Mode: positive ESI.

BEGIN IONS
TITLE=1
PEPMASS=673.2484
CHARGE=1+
81.034 2
89.060 2
137.060 7 C8H9O2+
140.047 2
151.039 41 C8H7O3+
151.075 2
155.070 3
163.075 2
169.049 5 C8H9O4+
181.049 100 C9H9O4+
182.053 11
199.060 5 C9H11O5+
313.091 5 C14H17O8+
325.091 3
343.101 3
END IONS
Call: Ion formula C34H41O14+; adduct and structure open. It comes off at 188 s.

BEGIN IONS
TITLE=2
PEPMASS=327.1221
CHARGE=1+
89.060 4
123.044 4 C7H7O2+
147.044 5 C9H7O2+
163.039 5 C9H7O3+
175.039 26 C10H7O3+
176.042 4
205.049 4 C11H9O4+
211.075 100 C14H11O2+
212.078 18
223.075 10 C15H11O2+
225.091 66 C15H13O2+
226.094 13
245.095 5 C18H13O+ (loss of CH6O4)
249.090 11 C17H13O2+ (loss of C2H6O3)
253.085 9 C16H13O3+ (loss of C3H6O2)
263.106 14 C18H15O2+ (loss of CH2O2 + H2O)
264.110 4
267.101 7 C17H15O3+ (loss of C2H4O2)
273.090 6 C19H13O2+ (loss of 3 H2O)
291.101 12 C19H15O3+ (loss of 2 H2O)
309.111 19 C19H17O4+ (loss of H2O)
310.114 5
END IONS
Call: Ion formula C19H19O5+; adduct and structure open. It comes off at 144 s.

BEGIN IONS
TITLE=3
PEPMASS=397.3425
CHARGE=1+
81.070 14 C6H9+
86.097 14 C5H12N+
107.086 9 C8H11+
109.101 9 C8H13+
123.044 12 C7H7O2+
175.039 15
209.117 13 C12H17O3+
212.164 24 C12H22NO2+
245.117 14
252.195 13 C15H26NO2+
257.222 11 C14H29N2O2+
316.263 20 C21H34NO+ (loss of C2H11NO2)
327.085 8
334.273 100 C21H36NO2+ (loss of C2H9NO)
335.277 28
336.287 9
352.284 14 C21H38NO3+ (loss of C2H7N)
354.300 14 C21H40NO3+ (loss of C2H5N)
361.320 15 C23H41N2O+ (loss of 2 H2O)
379.331 40 C23H43N2O2+ (loss of H2O)
380.334 14
397.342 69 precursor
END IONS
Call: Ion formula probably C23H45N2O3+. It comes off at 233 s.

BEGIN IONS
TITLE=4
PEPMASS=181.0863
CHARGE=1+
81.070 2
93.070 2
95.050 45 C6H7O+ (loss of C4H6O2)
96.053 3
113.964 6
121.028 15 C7H5O2+ (loss of C3H8O)
121.101 2
123.044 3
123.080 3
125.060 2
131.974 4
136.112 27
139.039 100 C7H7O3+ (loss of C3H6)
140.042 9
165.091 2
END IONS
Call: Ion C10H13O3+, likely [M+H]+ of C10H12O3; structure open. Class: Benzene and substituted derivatives. It comes off at 238 s.
Possible structures for C10H12O3 [M+H]+ (probability): Propylparaben, CCCOC(=O)c1ccc(O)cc1, p=35% | Isopropylparaben, CC(C)OC(=O)c1ccc(O)cc1, p=26% | 4-Propoxybenzoic acid, CCCOc1ccc(C(=O)O)cc1, p=5% | 4-Isopropoxybenzoic acid, CC(C)Oc1ccc(C(=O)O)cc1, p=4% | other, p=30%

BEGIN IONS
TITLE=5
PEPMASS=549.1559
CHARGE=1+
87.045 2 C4H7O2+
89.060 11 C4H9O2+
99.045 1
109.029 3 C6H5O2+
109.065 1 C7H9O+
123.045 1
125.098 1
133.086 6 C6H13O3+
137.061 1
149.098 1
151.041 1
153.056 1
177.114 1
181.050 8 C9H9O4+
189.130 1
207.066 1 C11H11O4+
220.034 2 C9H9NaO5+•
365.089 1
516.282 3
516.784 2
534.144 1
549.155 100 precursor
END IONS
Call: Ion C24H30NaO13+, likely [M+Na]+ of C24H30O13; structure open. It comes off at 177 s.

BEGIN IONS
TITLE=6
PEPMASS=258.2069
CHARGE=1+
81.070 8 C6H9+
83.086 4
88.076 3
95.086 15 C7H11+
97.065 4 C6H9O+
97.101 3
109.101 6 C8H13+
119.086 4
121.101 3
127.112 4 C8H15O+
137.132 3
161.132 11 C12H17+ (loss of C2H11NO3)
169.158 100 C11H21O+ (loss of C3H7NO2)
170.162 14
179.143 6 C12H19O+ (loss of C2H9NO2)
197.153 59 C12H21O2+ (loss of C2H7NO)
198.157 9
212.200 6 C13H26NO+ (loss of CH2O2)
213.007 3
240.195 9 C14H26NO2+ (loss of H2O)
242.211 8
258.206 18 precursor
END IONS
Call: Ion formula C14H28NO3+; adduct and structure open. It comes off at 237 s.

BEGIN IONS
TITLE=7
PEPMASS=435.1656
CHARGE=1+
89.060 36 C4H9O2+
107.049 14 C7H7O+
109.029 14 C6H5O2+
125.060 7 C7H9O2+
133.086 17 C6H13O3+
151.039 13 C8H7O3+
153.054 13 C8H9O3+
167.070 95 C9H11O3+
168.073 11
181.049 100 C9H9O4+
182.053 11
187.075 10 C12H11O2+
201.054 8 C12H9O3+
205.086 8 C12H13O3+
221.080 10 C12H13O4+
233.080 60 C13H13O4+
234.084 9
235.096 8 C13H15O4+
263.092 12 C14H15O5+
387.143 8 C21H23O7+ (loss of CH4O2)
417.154 32 C22H25O8+ (loss of H2O)
418.155 9
END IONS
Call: Ion C22H27O9+, likely [M+H]+ of C22H26O9; structure open. Class: Furanoid lignans. It comes off at 151 s.
Possible structures for C22H26O9 [M+H]+ (probability): Ciwujiatone, COc1cc(C(=O)C2COC(c3cc(OC)c(O)c(OC)c3)C2CO)cc(OC)c1O, p=45% | COc1cc(C2OCC3C2COC3(O)c2cc(OC)c(O)c(OC)c2)cc(OC)c1O (in silico), p=3% | other, p=52%

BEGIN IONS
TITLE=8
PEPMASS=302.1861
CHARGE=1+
94.065 6 C6H8N+
95.061 21 C5H7N2+
107.049 4
137.060 10 C8H9O2+
151.039 2
164.143 9 C11H18N+
174.102 2
176.118 14 C10H14N3+
176.143 11 C12H18N+
188.118 20 C11H14N3+
189.122 3
258.196 100 C16H24N3+ (loss of CO2)
259.199 21
302.186 19 precursor
END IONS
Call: Level 4: C17H23N3O2 | [M+H]+. It comes off at 196 s.

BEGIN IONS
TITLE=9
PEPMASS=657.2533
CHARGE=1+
81.034 2 C5H5O+
87.045 6
89.060 30
107.049 17 C7H7O+
131.049 4 C9H7O+
133.065 13 C9H9O+
133.086 15
140.047 2
149.060 9 C9H9O2+
155.070 3
157.065 6 C11H9O+
173.060 3 C11H9O2+
177.112 6
181.049 100 C9H9O4+
182.053 10
188.103 2
199.060 4 C9H11O5+
283.081 2 C13H15O7+
343.102 3
447.347 2
END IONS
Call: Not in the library, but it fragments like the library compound (O=C(CCc1ccc(O)cc1)CC(CCc1ccc(O)cc1)OC1OC(COC(=O)C=Cc2ccc(O)cc2)C(O)C(O)C1O) offset by +34.0055 = +H2O2. Formula C34H40O13, [M+H]+. The scaffold is a hypothesis. It comes off at 204 s.

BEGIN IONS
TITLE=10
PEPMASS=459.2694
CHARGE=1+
89.060 17 C4H9O2+
95.086 6 C7H11+
97.102 10 C7H13+
99.044 7 C5H7O2+
107.086 8 C8H11+
109.101 15 C8H13+
125.096 20 C8H13O+
133.086 10 C6H13O3+
137.096 13 C9H13O+
154.123 100 C9H16NO+
155.126 11
172.133 9 C9H18NO2+
189.112 14 C9H17O4+
227.127 9 C12H19O4+
228.159 15 C12H22NO3+
245.138 21 C12H21O5+
246.174 8
271.165 7 C13H23N2O4+
398.254 10 C21H36NO6+ (loss of CH3NO2)
416.264 46 C21H38NO7+ (loss of HNCO)
417.267 14
441.259 8 C22H37N2O7+ (loss of H2O)
END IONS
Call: Ion C22H39N2O8+, likely [M+H]+ of C22H38N2O8; structure open. It comes off at 210 s.

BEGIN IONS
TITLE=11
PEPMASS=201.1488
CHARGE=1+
81.070 7 C6H9+
83.086 6 C6H11+
85.103 4
89.060 24
95.087 8
103.076 9 C5H11O2+ (loss of C6H10O)
105.071 5
109.101 26 C8H13+ (loss of C3H8O3)
119.087 4
127.112 63 C8H15O+ (loss of C3H6O2)
128.115 7
145.103 8
145.122 29 C8H17O2+ (loss of C3H4O)
159.119 6
175.078 5
201.151 100
END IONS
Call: Ion formula C11H21O3+; adduct and structure open. It comes off at 236 s.
Possible structures for C11H20O3 [M+H]+ (probability): oxiran-2-ylmethyl octanoate, CCCCCCCC(=O)OCC1CO1, p=26% | other, p=74%

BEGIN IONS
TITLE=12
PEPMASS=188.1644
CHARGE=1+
81.070 4 C6H9+
83.086 3
91.055 3
97.102 5 C7H13+ (loss of C3H9NO2)
105.070 3
107.086 3
109.101 25 C8H13+ (loss of C2H9NO2)
110.105 2
119.086 3
125.096 5 C8H13O+ (loss of C2H9NO)
127.112 72 C8H15O+ (loss of C2H7NO)
128.115 8
131.086 3
133.101 4
143.086 5
147.081 2
147.117 2
149.023 2
170.154 32 C10H20NO+ (loss of H2O)
171.138 100 C10H19O2+ (loss of NH3)
172.141 12
188.164 45 precursor
END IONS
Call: Ion C10H22NO2+, likely [M+H]+ of C10H21NO2; structure open. Class: Organonitrogen compounds. It comes off at 212 s.
Possible structures for C10H21NO2 [M+H]+ (probability): NAE 8:0, CCCCCCCC(=O)NCCO, p=35% | 2-aminoethyl octanoate, CCCCCCCC(=O)OCCN (in silico), p=4% | other, p=61%

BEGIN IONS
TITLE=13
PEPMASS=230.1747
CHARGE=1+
83.086 17 C6H11+
95.086 2
111.081 10 C7H11O+
129.091 2
139.075 2
157.086 6 C8H13O3+ (loss of C4H11N)
166.159 7 C11H20N+ (loss of CH2O2 + H2O)
175.096 16
184.169 100 C11H22NO+ (loss of CH2O2)
185.173 15
213.112 9
230.175 12 precursor
END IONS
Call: Ion C12H24NO3+, likely [M+H]+ of C12H23NO3; structure open. Class: Carboxylic acids and derivatives. It comes off at 138 s.

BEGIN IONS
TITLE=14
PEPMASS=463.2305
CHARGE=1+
89.060 10
107.049 100 C7H7O+
108.053 7
121.066 8
131.049 31 C9H7O+
133.065 19 C9H9O+
145.067 7
147.080 16 C10H11O+
159.080 8 C11H11O+
171.080 7 C12H11O+
173.060 28 C11H9O2+
173.096 13 C12H13O+
187.111 27 C13H15O+
189.127 15 C13H17O+
197.059 8 C13H9O2+
213.127 10 C15H17O+
283.169 7 C19H23O2+
307.169 22
308.172 7
349.180 18 C23H25O3+
373.178 8
463.235 10 precursor
END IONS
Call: Level 3: C25H34O8 | [M+H]+ | 2-[1,7-bis(4-hydroxyphenyl)heptan-3-yloxy]-6-(hydroxymethyl)oxane-3,4,5-triol or isomer | OCC1OC(OC(CCCCc2ccc(O)cc2)CCc2ccc(O)cc2)C(O)C(O)C1O. It comes off at 197 s.

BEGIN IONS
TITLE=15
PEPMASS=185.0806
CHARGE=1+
81.070 2
95.049 2
95.086 3
97.065 6
110.036 5
121.101 3
123.044 2 C7H7O2+ (loss of C2H6O2)
123.080 2
124.047 3
125.060 39 C7H9O2+ (loss of C2H4O2)
126.063 3
139.039 4 C7H7O3+ (loss of C2H6O)
140.107 3
141.091 5
153.054 100 C8H9O3+ (loss of CH4O)
154.062 29 C8H10O3+•
155.067 3
170.057 9
185.081 41 precursor
END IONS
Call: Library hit: 3,4,5-Trimethoxyphenol; C9H12O4; [M+H]+; c1(OC)c(OC)cc(O)cc1OC. Class: Benzenoids / Phenols. It comes off at 140 s.

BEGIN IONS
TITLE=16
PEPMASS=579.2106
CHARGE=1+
87.045 4 C4H7O2+
123.044 8 C7H7O2+
127.039 7
139.039 5
163.039 4
167.070 100
168.073 10
173.059 22 C11H9O2+
181.049 31
182.052 3
205.086 6
219.101 4
233.080 13
235.096 8
249.112 3
287.054 3
387.143 21
388.146 6
401.160 3
417.154 15 C23H26FO4S+
418.157 5
579.207 43 precursor
END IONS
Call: Ion C32H33F2N2O4S+; neutral C32H32F2N2O4S, RDBE 17; structure open. It comes off at 140 s.

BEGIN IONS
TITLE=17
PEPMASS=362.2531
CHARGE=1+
76.040 100 C2H6NO2+
81.070 47 C6H9+
93.070 18 C7H9+
95.086 67 C7H11+
107.086 18 C8H11+
109.101 62 C8H13+
121.101 25 C9H13+
123.117 19 C9H15+
133.101 15 C10H13+
135.117 21 C10H15+
145.101 12 C11H13+
149.132 14 C11H17+
159.117 13 C12H15+
215.179 30 C16H23+
233.190 43 C16H25O+
248.139 23
251.200 95 C16H27O2+
252.203 23
280.227 27 C17H30NO2+ (loss of CH6O4)
308.221 44 C18H30NO3+ (loss of 3 H2O)
326.232 78 C18H32NO4+ (loss of 2 H2O)
327.236 21
END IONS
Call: Ion C18H36NO6+, likely [M+H]+ of C18H35NO6; structure open. Class: Carboxylic acids and derivatives. It comes off at 173 s.
Possible structures for C18H35NO6 [M+H]+ (probability): O=C(O)CNC(=O)CCCCCCCC(O)C(O)CCCCCCO (in silico), p=16% | other, p=84%

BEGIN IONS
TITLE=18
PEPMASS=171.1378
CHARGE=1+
81.070 1 C6H9+ (loss of C4H10O2)
83.086 1 C6H11+ (loss of C4H8O2)
87.045 1
89.071 1
95.086 1 C7H11+ (loss of C3H8O2)
97.102 1
107.087 1
109.101 5 C8H13+ (loss of C2H6O2)
110.106 1
127.112 3 C8H15O+ (loss of C2H4O)
148.979 1
171.138 100 precursor
END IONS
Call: Ion C10H19O2+, likely [M+H]+ of C10H18O2; structure open. It comes off at 201 s.

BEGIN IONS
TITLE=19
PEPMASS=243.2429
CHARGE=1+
81.070 2
95.086 2
125.096 2
155.143 4 C10H19O+ (loss of C4H12N2)
183.174 7 C12H23O+ (loss of C2H8N2)
212.201 100 C13H26NO+ (loss of CH5N)
213.204 18
226.216 14 C14H28NO+ (loss of NH3)
227.219 3
243.243 33 precursor
END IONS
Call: Ion C14H31N2O+, likely [M+H]+ of C14H30N2O; structure open. It comes off at 221 s.

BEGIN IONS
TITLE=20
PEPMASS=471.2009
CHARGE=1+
89.060 15 C4H9O2+
102.068 4
107.049 13 C7H7O+
117.091 5 C6H13O2+
133.065 14 C9H9O+
133.086 9 C6H13O3+
137.060 19 C8H9O2+
147.044 5 C9H7O2+
147.080 7 C10H11O+
157.065 4
161.059 13 C10H9O2+
162.067 16 C10H10O2+•
163.075 6 C10H11O2+
185.096 8 C13H13O+
229.086 6 C14H13O3+
235.075 11 C16H11O2+
249.127 5 C18H17O+
255.101 6 C16H15O3+
267.101 8 C17H15O3+
277.122 8 C19H17O2+
309.148 100 C20H21O3+
310.151 27
END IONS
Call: Ion formula probably C26H31O8+. It comes off at 216 s.

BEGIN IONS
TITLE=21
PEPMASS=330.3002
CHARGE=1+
81.070 18 C6H9+
93.070 8 C7H9+
95.086 11 C7H11+
99.044 7 C5H7O2+
107.086 7 C8H11+
109.101 7 C8H13+
123.117 8 C9H15+
137.060 8
149.060 9
158.154 7 C9H20NO+
172.169 44 C10H22NO+
188.164 17 C10H22NO2+
202.180 90 C11H24NO2+
203.183 12
211.075 9
226.216 9 C14H28NO+
228.232 100 C14H30NO+
229.235 11
271.096 6
312.289 20 C19H38NO2+ (loss of H2O)
313.217 9
330.300 55 precursor
END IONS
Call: Ion formula probably C19H40NO3+. It comes off at 241 s.

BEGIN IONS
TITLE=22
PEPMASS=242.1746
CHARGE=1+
81.070 6 C6H9+
83.086 1 C6H11+
85.029 1 C4H5O2+
90.055 3
91.055 1 C7H7+
93.070 3 C7H9+
95.086 11 C7H11+
99.044 1 C5H7O2+
102.055 3
107.086 1 C8H11+
109.101 6 C8H13+
113.060 1 C6H9O2+
119.086 5 C9H11+
123.117 5 C9H15+
133.101 2 C10H13+
137.096 7 C9H13O+
140.143 1
154.122 6 C9H16NO+ (loss of C4H8O2)
155.106 30 C9H15O2+ (loss of C4H9NO)
200.164 6 C11H22NO2+ (loss of C2H2O)
226.180 2
242.175 100 precursor
END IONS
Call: Ion formula C13H24NO3+; adduct and structure open. It comes off at 193 s.

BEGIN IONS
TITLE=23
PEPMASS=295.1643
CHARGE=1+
81.070 3 C6H9+
83.050 3 C5H7O+
93.070 5 C7H9+
95.086 6 C7H11+
97.065 3 C6H9O+
99.044 4 C5H7O2+
107.086 3 C8H11+
109.065 4 C7H9O+
121.040 13 C6H5N2O+
123.081 3 C8H11O+
125.060 3 C7H9O2+
135.080 4 C9H11O+
137.096 3 C9H13O+
139.050 58 C6H7N2O2+
139.112 5 C9H15O+
140.054 4
153.091 3 C9H13O2+
159.117 3 C12H15+
177.066 4 C9H9N2O2+
237.091 3
277.154 9 C15H21N2O3+ (loss of H2O)
295.165 100 precursor
END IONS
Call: Ion C15H23N2O4+, likely [M+H]+ of C15H22N2O4; structure open. It comes off at 166 s.

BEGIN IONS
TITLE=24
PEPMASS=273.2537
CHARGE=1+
155.143 2
212.201 100 C13H26NO+ (loss of C2H7NO)
213.204 18
256.263 3
END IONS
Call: Ion formula C15H33N2O2+; adduct and structure open. It comes off at 230 s.

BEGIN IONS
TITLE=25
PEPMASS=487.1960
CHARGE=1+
80.055 6
87.045 5 C4H7O2+
89.060 20 C4H9O2+
102.068 6
107.049 20 C7H7O+
125.096 4
133.065 21 C9H9O+
133.086 12 C6H13O3+
137.060 4
147.080 7 C10H11O+
149.060 4 C9H9O2+
153.054 12 C8H9O3+
177.054 18 C10H9O3+
178.062 12 C10H10O3+•
179.070 7 C10H11O3+
185.096 7 C13H13O+
191.070 10 C11H11O3+
193.086 3
245.081 4
271.096 4
325.143 100 C20H21O4+
326.146 26
END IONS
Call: The ion is best explained as C26H31O9+. It comes off at 223 s.

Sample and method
Source given for the study: environmental samples
Mass spectrometer: Q Exactive
Run details: material: surface swab; setting: roommates apartment; extract: 50% ethanol swab
Title: MS Human Habitat Group 4
Repository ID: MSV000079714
